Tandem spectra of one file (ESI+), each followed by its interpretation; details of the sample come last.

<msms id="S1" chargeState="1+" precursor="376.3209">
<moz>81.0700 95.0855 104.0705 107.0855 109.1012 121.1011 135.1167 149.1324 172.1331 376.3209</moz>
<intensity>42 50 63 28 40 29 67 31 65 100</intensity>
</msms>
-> Likely formula C24H41NO2 ([M+H]+, ion C24H42NO2+). Estimated probability 0.94. tR 585 s.
Assigned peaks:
  376.3209 precursor
  172.1331 C9H18NO2+
  149.1324 C11H17+
  135.1167 C10H15+
  109.1012 C8H13+
  107.0855 C8H11+
  104.0705 C4H10NO2+
  95.0855 C7H11+
  81.0700 C6H9+

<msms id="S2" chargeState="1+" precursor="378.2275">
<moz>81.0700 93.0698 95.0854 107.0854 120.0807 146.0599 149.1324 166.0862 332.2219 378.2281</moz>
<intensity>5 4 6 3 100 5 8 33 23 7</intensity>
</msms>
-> Likely formula C21H31NO5 ([M+H]+, ion C21H32NO5+). Class: Carboxylic acids and derivatives. Estimated probability 0.97. tR 586 s.
Assigned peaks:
  378.2281 precursor
  332.2219 C20H30NO3+ (CH2O2 lost)
  166.0862 C9H12NO2+
  149.1324 C11H17+
  146.0599 C9H8NO+
  120.0807 C8H10N+
  95.0854 C7H11+
  81.0700 C6H9+

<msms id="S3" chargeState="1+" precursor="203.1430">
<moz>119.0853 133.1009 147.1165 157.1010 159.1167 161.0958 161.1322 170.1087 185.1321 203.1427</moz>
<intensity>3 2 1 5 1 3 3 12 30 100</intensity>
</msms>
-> Ion formula C14H19O+; adduct and structure open. Estimated probability 1.00. tR 624 s.
Assigned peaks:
  203.1427 precursor
  185.1321 C14H17+ (H2O lost)
  170.1087 C13H14+•
  161.1322 C12H17+ (C2H2O lost)
  161.0958 C11H13O+ (C3H6 lost)
  159.1167 C12H15+ (C2H4O lost)
  157.1010 C12H13+ (C2H6O lost)
  147.1165 C11H15+ (C3H4O lost)
  119.0853 C9H11+ (C5H8O lost)

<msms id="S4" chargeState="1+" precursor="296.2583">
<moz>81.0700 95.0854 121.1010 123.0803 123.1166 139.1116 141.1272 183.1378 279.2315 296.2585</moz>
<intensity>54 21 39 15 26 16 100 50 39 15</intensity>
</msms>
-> Ion formula C18H34NO2+; adduct and structure open. Estimated probability 1.00. tR 616 s.
Assigned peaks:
  296.2585 precursor
  279.2315 C18H31O2+ (NH3 lost)
  183.1378 C11H19O2+
  141.1272 C9H17O+
  139.1116 C9H15O+
  123.1166 C9H15+
  95.0854 C7H11+
  81.0700 C6H9+

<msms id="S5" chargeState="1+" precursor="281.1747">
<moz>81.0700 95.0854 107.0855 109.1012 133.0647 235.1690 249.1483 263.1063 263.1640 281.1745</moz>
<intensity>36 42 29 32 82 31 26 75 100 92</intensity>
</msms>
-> Ion formula C16H25O4+; adduct and structure open. Estimated probability 1.00. tR 593 s.
Assigned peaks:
  281.1745 precursor
  263.1640 C16H23O3+ (H2O lost)
  249.1483 C15H21O3+ (CH4O lost)
  235.1690 C15H23O2+ (CH2O2 lost)
  133.0647 C9H9O+
  109.1012 C8H13+
  107.0855 C8H11+
  95.0854 C7H11+
  81.0700 C6H9+

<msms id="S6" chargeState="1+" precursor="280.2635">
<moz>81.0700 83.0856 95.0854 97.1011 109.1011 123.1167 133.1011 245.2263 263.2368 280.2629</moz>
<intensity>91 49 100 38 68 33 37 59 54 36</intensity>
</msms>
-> Ion formula C18H34NO+; adduct and structure open. Estimated probability 0.99. tR 609 s.
Assigned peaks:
  280.2629 precursor
  263.2368 C18H31O+ (NH3 lost)
  245.2263 C18H29+ (H2O + NH3 lost)
  123.1167 C9H15+
  109.1011 C8H13+
  97.1011 C7H13+
  95.0854 C7H11+
  83.0856 C6H11+
  81.0700 C6H9+

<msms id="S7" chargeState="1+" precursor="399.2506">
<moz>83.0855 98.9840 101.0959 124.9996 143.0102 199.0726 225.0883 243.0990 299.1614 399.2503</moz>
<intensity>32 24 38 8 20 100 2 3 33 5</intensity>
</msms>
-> Tri(butoxyethyl)phosphate, C18H39O7P, [M+H]+, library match (level 2). SMILES CCCCOCCOP(=O)(OCCOCCCC)OCCOCCCC. tR 625 s.
Assigned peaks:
  399.2503 precursor
  299.1614 C12H28O6P+
  243.0990 C8H20O6P+
  225.0883 C8H18O5P+
  199.0726 C6H16O5P+
  143.0102 C2H8O5P+
  124.9996 C2H6O4P+
  101.0959 C6H13O+
  98.9840 H4O4P+
  83.0855 C6H11+

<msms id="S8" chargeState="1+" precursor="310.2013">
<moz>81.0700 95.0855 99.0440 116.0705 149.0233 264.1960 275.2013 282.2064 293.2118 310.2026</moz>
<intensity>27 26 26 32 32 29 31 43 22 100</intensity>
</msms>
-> Ion formula C17H28NO4+; adduct and structure open. Estimated probability 0.99. tR 594 s.
Assigned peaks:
  310.2026 precursor
  282.2064 C16H28NO3+ (CO lost)
  264.1960 C16H26NO2+ (CH2O2 lost)
  149.0233 C8H5O3+
  116.0705 C5H10NO2+
  99.0440 C5H7O2+
  95.0855 C7H11+
  81.0700 C6H9+

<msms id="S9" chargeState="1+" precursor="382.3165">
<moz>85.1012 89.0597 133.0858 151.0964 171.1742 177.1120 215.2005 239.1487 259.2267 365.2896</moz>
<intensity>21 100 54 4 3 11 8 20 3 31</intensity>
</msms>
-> Likely formula C19H40O6 ([M+NH4]+, ion C19H44NO6+). Estimated probability 1.00. tR 601 s.
Ranked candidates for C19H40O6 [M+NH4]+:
  3,6,9,12,15-Pentaoxatetracosan-1-ol, CCCCCCCCCOCCOCCOCCOCCOCCO, p=30%
  CC(C)CCCCCCOCCOCCOCCOCCOCCO, p=5%
  CCCCCC(C)CCOCCOCCOCCOCCOCCO, p=3%
  other, p=62%
Assigned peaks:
  365.2896 C19H41O6+ (NH3 lost)
  239.1487 C10H23O6+
  177.1120 C8H17O4+
  151.0964 C6H15O4+
  89.0597 C4H9O2+
  85.1012 C6H13+

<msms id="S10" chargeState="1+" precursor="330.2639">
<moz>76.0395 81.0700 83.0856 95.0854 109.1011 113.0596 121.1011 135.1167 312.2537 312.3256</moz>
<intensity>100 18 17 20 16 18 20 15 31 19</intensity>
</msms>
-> Ion formula C18H36NO4+; adduct and structure open. Estimated probability 1.00. tR 628 s.
Assigned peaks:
  312.2537 C18H34NO3+ (H2O lost)
  135.1167 C10H15+
  113.0596 C6H9O2+
  109.1011 C8H13+
  95.0854 C7H11+
  83.0856 C6H11+
  81.0700 C6H9+
  76.0395 C2H6NO2+

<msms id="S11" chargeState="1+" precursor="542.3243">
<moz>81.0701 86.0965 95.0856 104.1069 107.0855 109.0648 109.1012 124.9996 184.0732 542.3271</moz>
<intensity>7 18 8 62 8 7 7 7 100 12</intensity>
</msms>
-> Level 3: LPC 20:5 | C28H48NO7P | [M+H]+. tR 588 s.
Assigned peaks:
  542.3271 precursor
  184.0732 C5H15NO4P+
  124.9996 C2H6O4P+
  109.1012 C8H13+
  109.0648 C7H9O+
  107.0855 C8H11+
  104.1069 C5H14NO+
  95.0856 C7H11+
  86.0965 C5H12N+
  81.0701 C6H9+

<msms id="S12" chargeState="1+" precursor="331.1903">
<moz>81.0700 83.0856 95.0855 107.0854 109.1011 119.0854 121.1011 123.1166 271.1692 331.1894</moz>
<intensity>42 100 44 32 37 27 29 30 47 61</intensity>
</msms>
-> Ion formula C20H27O4+; adduct and structure open. Estimated probability 1.00. tR 625 s.
Assigned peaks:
  331.1894 precursor
  271.1692 C18H23O2+ (C2H4O2 lost)
  123.1166 C9H15+
  119.0854 C9H11+
  109.1011 C8H13+
  107.0854 C8H11+
  95.0855 C7H11+
  83.0856 C6H11+
  81.0700 C6H9+

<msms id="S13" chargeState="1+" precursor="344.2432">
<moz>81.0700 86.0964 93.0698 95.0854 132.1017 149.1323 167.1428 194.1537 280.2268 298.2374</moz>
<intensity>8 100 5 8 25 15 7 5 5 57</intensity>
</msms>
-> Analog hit: 3-hydroxydecanoyl leucine | CCCCCCCC(O)CC(=O)NC(CC(C)C)C(=O)O | [M+H]+ | delta +42.0106 | +C2H2O. 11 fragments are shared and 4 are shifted. So [M+H]+ of C18H33NO5. The scaffold is a hypothesis. tR 589 s.
Assigned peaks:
  298.2374 C17H32NO3+ (CH2O2 lost)
  280.2268 C17H30NO2+ (CH2O2 + H2O lost)
  132.1017 C6H14NO2+
  95.0854 C7H11+
  93.0698 C7H9+
  86.0964 C5H12N+
  81.0700 C6H9+

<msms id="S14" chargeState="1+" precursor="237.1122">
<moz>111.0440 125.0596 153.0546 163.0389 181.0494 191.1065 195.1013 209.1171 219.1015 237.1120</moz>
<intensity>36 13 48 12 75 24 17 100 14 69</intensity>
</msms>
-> Ion formula C13H17O4+; adduct and structure open. Estimated probability 0.99. tR 605 s.
Assigned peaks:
  237.1120 precursor
  219.1015 C13H15O3+ (H2O lost)
  209.1171 C12H17O3+ (CO lost)
  195.1013 C11H15O3+ (C2H2O lost)
  191.1065 C12H15O2+ (CH2O2 lost)
  181.0494 C9H9O4+ (C4H8 lost)
  163.0389 C9H7O3+ (C4H10O lost)
  153.0546 C8H9O3+ (C5H8O lost)
  125.0596 C7H9O2+
  111.0440 C6H7O2+

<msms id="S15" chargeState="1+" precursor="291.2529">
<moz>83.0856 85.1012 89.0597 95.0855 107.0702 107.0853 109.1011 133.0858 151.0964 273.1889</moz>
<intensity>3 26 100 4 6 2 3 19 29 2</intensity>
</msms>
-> Likely formula C16H34O4 ([M+H]+, ion C16H35O4+). Class: Organooxygen compounds. Estimated probability 0.97. tR 623 s.
Ranked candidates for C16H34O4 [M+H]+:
  2-[2-(2-decoxyethoxy)ethoxy]ethanol, CCCCCCCCCCOCCOCCOCCO, p=30%
  2-[2-[2-(8-methylnonoxy)ethoxy]ethoxy]ethanol, CC(C)CCCCCCCOCCOCCOCCO, p=16%
  2-[2-[2-(7-methylnonoxy)ethoxy]ethoxy]ethanol, CCC(C)CCCCCCOCCOCCOCCO, p=6%
  2-[2-[2-(3-methylnonoxy)ethoxy]ethoxy]ethanol, CCCCCCC(C)CCOCCOCCOCCO, p=6%
  other, p=42%
Assigned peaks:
  151.0964 C6H15O4+
  107.0702 C4H11O3+
  85.1012 C6H13+

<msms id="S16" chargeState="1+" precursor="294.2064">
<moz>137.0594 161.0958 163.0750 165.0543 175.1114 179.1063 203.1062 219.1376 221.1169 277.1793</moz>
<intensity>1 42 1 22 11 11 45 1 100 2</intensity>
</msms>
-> Ion formula C17H28NO3+; adduct and structure open. Estimated probability 1.00. tR 622 s.
Assigned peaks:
  221.1169 C13H17O3+ (C4H11N lost)
  179.1063 C11H15O2+
  175.1114 C12H15O+
  165.0543 C9H9O3+
  161.0958 C11H13O+

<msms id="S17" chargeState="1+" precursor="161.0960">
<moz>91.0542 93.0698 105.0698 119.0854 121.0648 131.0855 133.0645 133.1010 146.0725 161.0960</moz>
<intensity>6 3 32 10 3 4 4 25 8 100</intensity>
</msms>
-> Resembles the [M+H]+ spectrum of 4-Phenyl-3-buten-2-one (CC(=O)C=Cc1ccccc1, m/z 147.0804); the precursor differs by +CH2. (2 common, 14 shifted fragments) That gives C11H12O ([M+H]+). Likely change: one more CH2 (methylated form or homolog). Treat the relationship as a lead only. Possibly an in-source product of S16. tR 624 s.
Assigned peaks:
  161.0960 precursor
  146.0725 C10H10O+•
  131.0855 C10H11+ (CH2O lost)
  121.0648 C8H9O+ (C3H4 lost)
  119.0854 C9H11+ (C2H2O lost)
  105.0698 C8H9+ (C3H4O lost)
  93.0698 C7H9+ (C4H4O lost)
  91.0542 C7H7+ (C4H6O lost)

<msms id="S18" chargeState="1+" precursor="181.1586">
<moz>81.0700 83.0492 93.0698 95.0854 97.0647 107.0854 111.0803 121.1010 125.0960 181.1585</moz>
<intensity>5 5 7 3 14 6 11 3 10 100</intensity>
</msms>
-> Ion formula C12H21O+; adduct and structure open. Estimated probability 1.00. tR 608 s.
Assigned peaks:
  181.1585 precursor
  125.0960 C8H13O+ (C4H8 lost)
  111.0803 C7H11O+ (C5H10 lost)
  107.0854 C8H11+ (C4H10O lost)
  97.0647 C6H9O+ (C6H12 lost)
  95.0854 C7H11+ (C5H10O lost)
  93.0698 C7H9+ (C5H12O lost)
  83.0492 C5H7O+ (C7H14 lost)
  81.0700 C6H9+

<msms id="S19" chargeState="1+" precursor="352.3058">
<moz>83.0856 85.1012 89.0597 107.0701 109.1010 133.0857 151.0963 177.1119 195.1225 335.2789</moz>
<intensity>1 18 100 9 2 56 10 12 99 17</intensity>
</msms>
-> Likely formula C18H38O5 ([M+NH4]+, ion C18H42NO5+). Class: Organooxygen compounds. Estimated probability 0.99. tR 621 s.
Ranked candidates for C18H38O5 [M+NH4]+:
  2-[2-[2-(2-decoxyethoxy)ethoxy]ethoxy]ethanol, CCCCCCCCCCOCCOCCOCCOCCO, p=37%
  2-[2-[2-[2-(8-methylnonoxy)ethoxy]ethoxy]ethoxy]ethanol, CC(C)CCCCCCCOCCOCCOCCOCCO, p=5%
  other, p=58%
Assigned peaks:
  335.2789 C18H39O5+ (NH3 lost)
  195.1225 C8H19O5+
  151.0963 C6H15O4+
  107.0701 C4H11O3+
  85.1012 C6H13+

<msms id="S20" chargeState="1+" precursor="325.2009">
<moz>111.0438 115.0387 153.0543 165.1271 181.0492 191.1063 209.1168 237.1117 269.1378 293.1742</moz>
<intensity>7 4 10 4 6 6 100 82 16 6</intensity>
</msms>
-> Ion formula probably C18H29O5+. Estimated probability 0.84. tR 606 s.
Assigned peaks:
  293.1742 C17H25O4+ (CH4O lost)
  269.1378 C14H21O5+ (C4H8 lost)
  237.1117 C13H17O4+ (C5H12O lost)
  209.1168 C12H17O3+
  191.1063 C12H15O2+
  181.0492 C9H9O4+
  165.1271 C11H17O+
  153.0543 C8H9O3+
  115.0387 C5H7O3+
  111.0438 C6H7O2+

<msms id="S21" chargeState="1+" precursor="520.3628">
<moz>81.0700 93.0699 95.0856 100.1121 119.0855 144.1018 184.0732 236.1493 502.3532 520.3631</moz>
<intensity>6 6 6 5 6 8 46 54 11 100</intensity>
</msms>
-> Fragments are those of a lyso-DGTS or lyso-DGTA betaine lipid. Mass fits LDGTS 20:5, C30H49NO6, as [M+H]+. tR 599 s.
Assigned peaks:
  520.3631 precursor
  502.3532 C30H48NO5+ (H2O lost)
  236.1493 C10H22NO5+
  144.1018 C7H14NO2+
  119.0855 C9H11+
  100.1121 C6H14N+
  95.0856 C7H11+
  93.0699 C7H9+
  81.0700 C6H9+

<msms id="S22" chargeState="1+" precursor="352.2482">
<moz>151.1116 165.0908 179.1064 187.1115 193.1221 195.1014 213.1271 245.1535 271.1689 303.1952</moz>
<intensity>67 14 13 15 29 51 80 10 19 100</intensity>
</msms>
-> Likely formula C20H30O4 ([M+NH4]+, ion C20H34NO4+). Estimated probability 0.95. tR 618 s.
Assigned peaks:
  303.1952 C19H27O3+ (CH7NO lost)
  271.1689 C18H23O2+ (C2H11NO2 lost)
  195.1014 C11H15O3+
  193.1221 C12H17O2+
  187.1115 C13H15O+
  179.1064 C11H15O2+
  165.0908 C10H13O2+
  151.1116 C10H15O+

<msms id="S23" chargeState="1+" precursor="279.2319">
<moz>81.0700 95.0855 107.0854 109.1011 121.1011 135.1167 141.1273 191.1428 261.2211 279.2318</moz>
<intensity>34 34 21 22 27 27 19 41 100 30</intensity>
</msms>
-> Ion formula C18H31O2+; adduct and structure open. Estimated probability 1.00. tR 617 s.
Assigned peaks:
  279.2318 precursor
  261.2211 C18H29O+ (H2O lost)
  191.1428 C13H19O+ (C5H12O lost)
  141.1273 C9H17O+
  135.1167 C10H15+
  109.1011 C8H13+
  107.0854 C8H11+
  95.0855 C7H11+
  81.0700 C6H9+

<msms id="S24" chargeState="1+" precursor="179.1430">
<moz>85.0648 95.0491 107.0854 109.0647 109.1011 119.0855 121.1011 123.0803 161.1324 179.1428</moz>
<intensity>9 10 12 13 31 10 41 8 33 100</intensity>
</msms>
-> Ion formula C12H19O+; adduct and structure open. Estimated probability 1.00. tR 600 s.
Assigned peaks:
  179.1428 precursor
  161.1324 C12H17+ (H2O lost)
  119.0855 C9H11+ (C3H8O lost)
  109.1011 C8H13+ (C4H6O lost)
  109.0647 C7H9O+ (C5H10 lost)
  107.0854 C8H11+ (C4H8O lost)
  95.0491 C6H7O+ (C6H12 lost)
  85.0648 C5H9O+ (C7H10 lost)

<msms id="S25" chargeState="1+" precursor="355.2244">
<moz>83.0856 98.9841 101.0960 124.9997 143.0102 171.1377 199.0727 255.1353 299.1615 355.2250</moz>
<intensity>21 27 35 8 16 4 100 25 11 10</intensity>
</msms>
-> Likely formula C16H35O6P ([M+H]+, ion C16H36O6P+). Estimated probability 0.98. tR 622 s.
Ranked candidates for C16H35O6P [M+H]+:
  CCCCOCCOP(=O)(OCCCC)OCCOCCCC (in silico), p=22%
  other, p=78%
Assigned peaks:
  355.2250 precursor
  299.1615 C12H28O6P+ (C4H8 lost)
  255.1353 C10H24O5P+
  199.0727 C6H16O5P+
  143.0102 C2H8O5P+
  124.9997 C2H6O4P+
  101.0960 C6H13O+
  98.9841 H4O4P+
  83.0856 C6H11+

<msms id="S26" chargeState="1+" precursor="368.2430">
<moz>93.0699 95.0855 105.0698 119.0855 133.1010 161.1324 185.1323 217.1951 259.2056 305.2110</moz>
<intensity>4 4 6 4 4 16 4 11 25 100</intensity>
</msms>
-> Ion formula C20H34NO5+; adduct and structure open. Estimated probability 1.00. tR 600 s.
Assigned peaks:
  305.2110 C19H29O3+ (CH5NO2 lost)
  259.2056 C18H27O+
  217.1951 C16H25+
  185.1323 C14H17+
  161.1324 C12H17+
  119.0855 C9H11+
  105.0698 C8H9+
  95.0855 C7H11+
  93.0699 C7H9+

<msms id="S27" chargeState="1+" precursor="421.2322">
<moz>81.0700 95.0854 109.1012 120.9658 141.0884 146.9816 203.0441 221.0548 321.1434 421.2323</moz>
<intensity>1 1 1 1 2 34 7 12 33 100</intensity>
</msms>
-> Likely formula C18H39O7P ([M+Na]+, ion C18H39NaO7P+). Estimated probability 1.00. tR 627 s.
Ranked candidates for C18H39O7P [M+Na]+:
  Tri(butoxyethyl)phosphate, CCCCOCCOP(=O)(OCCOCCCC)OCCOCCCC, p=17%
  other, p=83%
Assigned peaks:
  421.2323 precursor
  321.1434 C12H27NaO6P+
  221.0548 C6H15NaO5P+
  203.0441 C6H13NaO4P+
  146.9816 C2H5NaO4P+
  141.0884 C6H14NaO2+

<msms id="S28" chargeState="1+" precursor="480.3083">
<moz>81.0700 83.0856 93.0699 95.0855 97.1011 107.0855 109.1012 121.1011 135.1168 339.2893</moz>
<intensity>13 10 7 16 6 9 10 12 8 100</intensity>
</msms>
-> Level 3: LPE 18:1 | C23H46NO7P | [M+H]+. tR 614 s.
Assigned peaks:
  339.2893 C21H39O3+
  135.1168 C10H15+
  109.1012 C8H13+
  107.0855 C8H11+
  97.1011 C7H13+
  95.0855 C7H11+
  93.0699 C7H9+
  83.0856 C6H11+
  81.0700 C6H9+

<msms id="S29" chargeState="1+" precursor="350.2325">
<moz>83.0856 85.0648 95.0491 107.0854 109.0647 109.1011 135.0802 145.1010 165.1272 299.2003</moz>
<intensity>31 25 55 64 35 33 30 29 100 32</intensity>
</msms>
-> Ion formula C20H32NO4+; adduct and structure open. Estimated probability 1.00. tR 625 s.
Assigned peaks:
  165.1272 C11H17O+
  145.1010 C11H13+
  109.1011 C8H13+
  109.0647 C7H9O+
  107.0854 C8H11+
  95.0491 C6H7O+
  85.0648 C5H9O+
  83.0856 C6H11+

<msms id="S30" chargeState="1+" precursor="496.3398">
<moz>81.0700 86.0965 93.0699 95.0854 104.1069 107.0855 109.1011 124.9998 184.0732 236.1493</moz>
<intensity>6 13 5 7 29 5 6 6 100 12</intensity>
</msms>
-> Fragments are those of a lysophosphatidylcholine. Mass fits LPC 16:0, C24H50NO7P, as [M+H]+. The spectrum gives chain length, not branching or attachment site. tR 610 s.
Assigned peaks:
  184.0732 C5H15NO4P+
  124.9998 C2H6O4P+
  109.1011 C8H13+
  107.0855 C8H11+
  104.1069 C5H14NO+
  95.0854 C7H11+
  93.0699 C7H9+
  86.0965 C5H12N+
  81.0700 C6H9+

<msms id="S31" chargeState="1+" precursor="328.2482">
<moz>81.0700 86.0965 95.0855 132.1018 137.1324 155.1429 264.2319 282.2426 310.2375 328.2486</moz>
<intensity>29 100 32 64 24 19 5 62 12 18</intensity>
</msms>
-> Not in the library, but it fragments like 3-hydroxydecanoyl leucine (CCCCCCCC(O)CC(=O)NC(CC(C)C)C(=O)O) offset by +26.0157 = +C2H2. (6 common, 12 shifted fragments) That gives C18H33NO4 ([M+H]+). Most simply C2H2 more (two carbons and a double bond), position undetermined. Treat the relationship as a lead only. tR 599 s.
Assigned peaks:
  328.2486 precursor
  310.2375 C18H32NO3+ (H2O lost)
  282.2426 C17H32NO2+ (CH2O2 lost)
  264.2319 C17H30NO+ (CH2O2 + H2O lost)
  137.1324 C10H17+
  132.1018 C6H14NO2+
  95.0855 C7H11+
  86.0965 C5H12N+
  81.0700 C6H9+

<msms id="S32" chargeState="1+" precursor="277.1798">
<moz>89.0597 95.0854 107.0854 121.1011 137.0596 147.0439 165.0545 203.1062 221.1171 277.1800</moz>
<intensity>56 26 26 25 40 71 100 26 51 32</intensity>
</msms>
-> Ion formula C17H25O3+; adduct and structure open. Estimated probability 1.00. tR 603 s.
Assigned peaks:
  277.1800 precursor
  221.1171 C13H17O3+ (C4H8 lost)
  203.1062 C13H15O2+ (C4H10O lost)
  165.0545 C9H9O3+
  147.0439 C9H7O2+
  137.0596 C8H9O2+
  107.0854 C8H11+
  95.0854 C7H11+

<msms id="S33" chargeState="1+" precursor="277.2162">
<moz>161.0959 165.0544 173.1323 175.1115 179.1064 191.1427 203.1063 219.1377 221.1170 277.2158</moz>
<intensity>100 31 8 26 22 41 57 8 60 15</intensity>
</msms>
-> Ion formula C18H29O2+; adduct and structure open. Estimated probability 1.00. tR 622 s.
Assigned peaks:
  277.2158 precursor
  219.1377 C14H19O2+ (C4H10 lost)
  191.1427 C13H19O+ (C5H10O lost)
  179.1064 C11H15O2+ (C7H14 lost)
  175.1115 C12H15O+
  173.1323 C13H17+
  161.0959 C11H13O+

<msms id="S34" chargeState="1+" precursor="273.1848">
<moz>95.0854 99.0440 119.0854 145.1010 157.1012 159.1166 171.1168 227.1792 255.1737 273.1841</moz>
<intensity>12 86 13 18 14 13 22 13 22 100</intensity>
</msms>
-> Ion formula C18H25O2+; adduct and structure open. Estimated probability 1.00. tR 626 s.
Assigned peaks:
  273.1841 precursor
  255.1737 C18H23O+ (H2O lost)
  227.1792 C17H23+ (CH2O2 lost)
  171.1168 C13H15+
  159.1166 C12H15+
  157.1012 C12H13+
  145.1010 C11H13+
  119.0854 C9H11+
  99.0440 C5H7O2+
  95.0854 C7H11+

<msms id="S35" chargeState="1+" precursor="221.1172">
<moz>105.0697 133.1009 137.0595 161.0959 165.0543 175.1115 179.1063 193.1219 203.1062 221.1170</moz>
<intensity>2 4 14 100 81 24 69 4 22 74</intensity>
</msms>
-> Ion formula C13H17O3+; adduct and structure open. Estimated probability 1.00. tR 622 s.
Assigned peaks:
  221.1170 precursor
  203.1062 C13H15O2+ (H2O lost)
  193.1219 C12H17O2+ (CO lost)
  179.1063 C11H15O2+ (C2H2O lost)
  175.1115 C12H15O+ (CH2O2 lost)
  165.0543 C9H9O3+ (C4H8 lost)
  161.0959 C11H13O+ (C2H4O2 lost)
  137.0595 C8H9O2+ (C5H8O lost)

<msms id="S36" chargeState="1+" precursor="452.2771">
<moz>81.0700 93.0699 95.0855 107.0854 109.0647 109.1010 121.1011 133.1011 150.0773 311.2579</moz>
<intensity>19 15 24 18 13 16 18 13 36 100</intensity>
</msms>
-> Fragments are those of a lysophosphatidylethanolamine. Mass fits LPE 16:1, C21H42NO7P, as [M+H]+. tR 591 s.
Assigned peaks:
  311.2579 C19H35O3+
  109.1010 C8H13+
  109.0647 C7H9O+
  107.0854 C8H11+
  95.0855 C7H11+
  93.0699 C7H9+
  81.0700 C6H9+

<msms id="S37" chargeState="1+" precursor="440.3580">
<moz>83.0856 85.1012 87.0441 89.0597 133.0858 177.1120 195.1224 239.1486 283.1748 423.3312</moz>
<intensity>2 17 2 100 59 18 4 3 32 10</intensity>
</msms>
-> Likely formula C22H46O7 ([M+NH4]+, ion C22H50NO7+). Estimated probability 0.99. tR 620 s.
Ranked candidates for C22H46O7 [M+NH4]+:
  CCCCCCCCCCOCCOCCOCCOCCOCCOCCO, p=45%
  CC(C)CCCCCCCOCCOCCOCCOCCOCCOCCO, p=6%
  other, p=49%
Assigned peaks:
  423.3312 C22H47O7+ (NH3 lost)
  283.1748 C12H27O7+
  177.1120 C8H17O4+
  89.0597 C4H9O2+
  85.1012 C6H13+

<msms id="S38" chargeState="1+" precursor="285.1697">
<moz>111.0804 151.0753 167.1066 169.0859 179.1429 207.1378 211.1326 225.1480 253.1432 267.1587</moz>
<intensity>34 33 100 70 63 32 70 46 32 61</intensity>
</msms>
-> Ion formula C15H25O5+; adduct and structure open. Estimated probability 0.99. tR 599 s.
Assigned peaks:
  267.1587 C15H23O4+ (H2O lost)
  253.1432 C14H21O4+ (CH4O lost)
  225.1480 C13H21O3+ (C2H4O2 lost)
  211.1326 C12H19O3+ (C3H6O2 lost)
  207.1378 C13H19O2+ (C2H6O3 lost)
  179.1429 C12H19O+
  169.0859 C9H13O3+
  167.1066 C10H15O2+
  151.0753 C9H11O2+
  111.0804 C7H11O+

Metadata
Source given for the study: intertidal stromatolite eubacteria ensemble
Instrument: Q Exactive
Study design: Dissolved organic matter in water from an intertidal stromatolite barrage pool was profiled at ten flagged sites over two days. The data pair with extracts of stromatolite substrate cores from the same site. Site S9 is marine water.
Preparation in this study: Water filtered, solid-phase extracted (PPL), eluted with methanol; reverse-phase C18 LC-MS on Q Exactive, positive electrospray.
Setting: stromatolite barrage pool
Extract: methanol (100%)
Material: pool water (dissolved organic matter)
Method: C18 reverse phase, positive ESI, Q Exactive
Site: S6
Project: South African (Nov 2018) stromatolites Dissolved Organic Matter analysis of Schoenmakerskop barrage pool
